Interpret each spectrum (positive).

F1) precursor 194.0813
58.065:35[C3H8N+ loss of C7H4O3] 107.050:6[C7H7O+ loss of C3H5NO2] 135.044:104[C8H7O2+ loss of C2H5NO] 148.076:12[C9H10NO+ loss of CH2O2] 152.070:7[C8H10NO2+ loss of C2H2O] 176.070:23[C10H10NO2+ loss of H2O] 176.107:6 177.113:7 194.081:999[precursor]
Annotation: The ion is C10H12NO3+. Confidence 0.99. RT = 104 s.
Structure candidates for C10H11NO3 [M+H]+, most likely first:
  Phenylacetylglycine, O=C(O)CNC(=O)Cc1ccccc1: 0.21
  not listed: 0.79

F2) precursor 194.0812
58.065:42[C3H8N+ loss of C7H4O3] 107.049:6[C7H7O+ loss of C3H5NO2] 135.044:127[C8H7O2+ loss of C2H5NO] 148.076:10[C9H10NO+ loss of CH2O2] 152.071:8[C8H10NO2+ loss of C2H2O] 176.070:20[C10H10NO2+ loss of H2O] 194.081:999[precursor]
Annotation: The ion is C10H12NO3+. Confidence 0.99. RT = 126 s.
Structure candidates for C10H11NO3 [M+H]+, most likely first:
  Phenylacetylglycine, O=C(O)CNC(=O)Cc1ccccc1: 0.22
  not listed: 0.78

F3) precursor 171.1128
72.044:52[C3H6NO+ loss of C5H9NO] 83.085:21 89.071:97[C3H9N2O+ loss of C5H6O] 98.060:60[C5H8NO+ loss of C3H7NO] 126.091:999[C7H12NO+ loss of CH3NO] 143.118:166[C7H15N2O+ loss of CO] 148.019:22 171.113:164[precursor]
Annotation: The ion is C8H15N2O2+. Confidence 1.00. RT = 129 s.
Structure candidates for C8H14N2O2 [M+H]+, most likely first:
  Levetiracetam, CCC(C(N)=O)N1CCCC1=O: 0.10
  N-(3-formamidopropyl)but-2-enamide, CC=CC(=O)NCCCNC=O: 0.03
  not listed: 0.87

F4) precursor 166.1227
60.081:272[C3H10N+ loss of C7H6O] 107.049:999[C7H7O+ loss of C3H9N] 166.122:184[precursor]
Annotation: The ion is C10H16NO+. Confidence 1.00. RT = 130 s

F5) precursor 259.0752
71.049:68[C4H7O+ loss of C6H8N2O3S] 101.017:109[C3H5N2S+ loss of C7H10O4] 147.022:999[C4H7N2O2S+ loss of C6H8O2] 148.006:49[C4H6NO3S+ loss of C6H9NO] 189.033:522[C6H9N2O3S+ loss of C4H6O] 199.053:228[C8H11N2O2S+ loss of C2H4O2] 217.064:501[C8H13N2O3S+ loss of C2H2O] 218.048:28 259.075:319[precursor]
Annotation: C10H15N2O4S+; most likely C10H14N2O4S as [M+H]+. No structure assigned. Confidence 0.73. RT = 134 s

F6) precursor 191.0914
53.039:37 55.055:43[C4H7+ loss of C4H8O5] 57.034:195[C3H5O+ loss of C5H10O4] 59.049:329[C3H7O+ loss of C5H8O4] 71.049:97[C4H7O+ loss of C4H8O4] 73.028:30 73.065:23 74.036:215 75.044:33 81.034:48[C5H5O+ loss of C3H10O4] 83.049:103[C5H7O+ loss of C3H8O4] 85.065:263[C5H9O+ loss of C3H6O4] 87.044:819[C4H7O2+ loss of C4H8O3] 89.060:508[C4H9O2+ loss of C4H6O3] 99.044:87[C5H7O2+ loss of C3H8O3] 101.060:63[C5H9O2+ loss of C3H6O3] 105.963:391 108.905:29 109.029:43[C6H5O2+ loss of C2H10O3] 113.060:127[C6H9O2+ loss of C2H6O3] 127.039:37 131.070:999[C6H11O3+ loss of C2H4O2] 141.054:26 149.952:100 167.963:116 173.034:39
Annotation: The ion is C8H15O5+. Confidence 0.99. RT = 134 s

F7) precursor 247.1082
72.081:13 86.097:74 88.039:60[C3H6NO2+ loss of C10H9NO] 114.092:26 132.102:80 141.102:25 142.086:11 146.084:48[C9H10N2+•] 159.091:13 160.099:12 166.086:30[C9H12NO2+ loss of C4H3NO] 173.108:12 175.123:54[C11H15N2+ loss of C2O3] 183.113:11 184.098:12 187.108:23 188.094:107[C11H12N2O+•] 201.123:59 203.118:430[C12H15N2O+ loss of CO2] 212.092:26 229.119:15 247.108:999[precursor]
Annotation: C13H15N2O3+; most likely C13H14N2O3 as [M+H]+. No structure assigned. Confidence 0.91. RT = 138 s.
Structure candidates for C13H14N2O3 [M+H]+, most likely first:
  CCC1(O)C(=O)OCc2cn3cc(C)nc3cc21 (in silico): 0.19
  not listed: 0.81

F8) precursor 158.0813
67.054:87[C5H7+ loss of C2H5NO3] 69.033:102[C4H5O+ loss of C3H7NO2] 69.070:48[C5H9+ loss of C2H3NO3] 70.065:38 95.049:247[C6H7O+ loss of CH5NO2] 98.060:129[C5H8NO+ loss of C2H4O2] 98.068:29 112.076:999[C6H10NO+ loss of CH2O2] 113.060:918[C6H9O2+ loss of CH3NO] 125.002:31 140.070:479[C7H10NO2+ loss of H2O] 141.054:153[C7H9O3+ loss of NH3] 158.081:102[precursor]
Annotation: The ion is C7H12NO3+. Confidence 1.00. RT = 141 s

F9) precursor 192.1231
58.065:158 93.070:32 95.049:47[C6H7O+ loss of C2H11NO3] 95.086:106[C7H11+ loss of CH7NO4] 97.065:999[C6H9O+ loss of C2H9NO3] 103.039:102[C4H7O3+ loss of C4H11NO] 105.070:108 111.081:294[C7H11O+ loss of CH7NO3] 133.065:624 139.075:353[C8H11O2+ loss of 2 H2O + NH3] 146.060:137 157.086:458[C8H13O3+ loss of H2O + NH3] 174.149:26 175.096:152[C8H15O4+ loss of NH3]
Annotation: C8H18NO4+; most likely C8H14O4 as [M+NH4]+. No structure assigned. Confidence 0.94. RT = 141 s

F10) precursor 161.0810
55.054:73[C4H7+ loss of C3H6O4] 57.034:89[C3H5O+ loss of C4H8O3] 59.049:288[C3H7O+ loss of C4H6O3] 69.034:62[C4H5O+ loss of C3H8O3] 71.013:31 71.049:218[C4H7O+ loss of C3H6O3] 75.044:67[C3H7O2+ loss of C4H6O2] 83.049:142[C5H7O+ loss of C2H6O3] 85.029:999[C4H5O2+ loss of C3H8O2] 85.065:207[C5H9O+ loss of C2H4O3] 87.044:223[C4H7O2+ loss of C3H6O2] 99.044:117[C5H7O2+ loss of C2H6O2] 101.060:163[C5H9O2+ loss of C2H4O2] 101.079:21 111.044:70[C6H7O2+ loss of CH6O2] 113.060:38 133.065:21
Annotation: The ion is C7H13O4+. Confidence 1.00. RT = 144 s

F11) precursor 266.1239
59.049:197[C3H7O+] 71.049:126[C4H7O+ loss of C6H13NO6] 83.049:140[C5H7O+ loss of C5H13NO6] 85.029:999[C4H5O2+ loss of C6H15NO5] 85.065:184[C5H9O+ loss of C5H11NO6] 87.044:213[C4H7O2+ loss of C6H13NO5] 97.065:73[C6H9O+ loss of C4H11NO6] 99.044:210[C5H7O2+ loss of C5H13NO5] 100.076:72 101.060:167[C5H9O2+ loss of C5H11NO5] 110.060:280 111.044:186[C6H7O2+ loss of C4H13NO5] 115.076:67[C6H11O2+ loss of C4H9NO5] 125.060:224[C7H9O2+ loss of C3H11NO5] 129.055:138[C6H9O3+ loss of C4H11NO4] 142.086:271 143.070:165[C7H11O3+ loss of C3H9NO4] 145.050:138[C6H9O4+ loss of C4H11NO3] 152.071:382[C8H10NO2+ loss of C2H10O5] 161.081:636[C7H13O4+ loss of C3H7NO3] 167.070:65[C9H11O3+ loss of CH9NO4] 178.107:64[C7H16NO4+ loss of C3H4O3] 184.097:305[C9H14NO3+ loss of CH6O4] 185.081:131[C9H13O4+ loss of CH7NO3] 220.135:94 231.087:94[C10H15O6+ loss of H2O + NH3] 248.090:238 248.131:319
Annotation: The ion is C10H20NO7+. Confidence 0.96. RT = 146 s

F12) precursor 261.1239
70.065:8 90.055:38[C3H8NO2+ loss of C11H9NO] 97.065:6 98.060:170[C5H8NO+ loss of C9H9NO2] 99.056:286[C4H7N2O+ loss of C10H10O2] 100.076:10 107.049:112[C7H7O+ loss of C7H10N2O2] 111.044:8 116.071:6 127.050:15[C5H7N2O2+ loss of C9H10O] 136.075:9 140.071:6 141.055:6 144.065:19[C6H10NO3+ loss of C8H7N] 146.060:58[C9H8NO+ loss of C5H9NO2] 155.081:6 165.041:9 174.055:8 177.102:39[C10H13N2O+ loss of C4H4O2] 187.087:8 197.130:7 202.086:21[C12H12NO2+ loss of C2H5NO] 205.098:56[C11H13N2O2+ loss of C3H4O] 226.107:7 233.093:35[C12H13N2O3+ loss of C2H4] 233.129:182[C13H17N2O2+ loss of CO] 243.178:7 261.124:999[precursor]
Annotation: The ion is C14H17N2O3+. Likely class: Carboxylic acids and derivatives. Confidence 0.99. RT = 147 s

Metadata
Source given for the study: Cyanobacteria
Instrument: Q Exactive
Study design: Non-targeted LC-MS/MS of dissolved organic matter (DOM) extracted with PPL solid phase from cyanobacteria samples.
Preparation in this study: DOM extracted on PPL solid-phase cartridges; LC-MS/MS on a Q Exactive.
Extract: PPL solid phase extraction
Material: dissolved organic matter PPL extract
Data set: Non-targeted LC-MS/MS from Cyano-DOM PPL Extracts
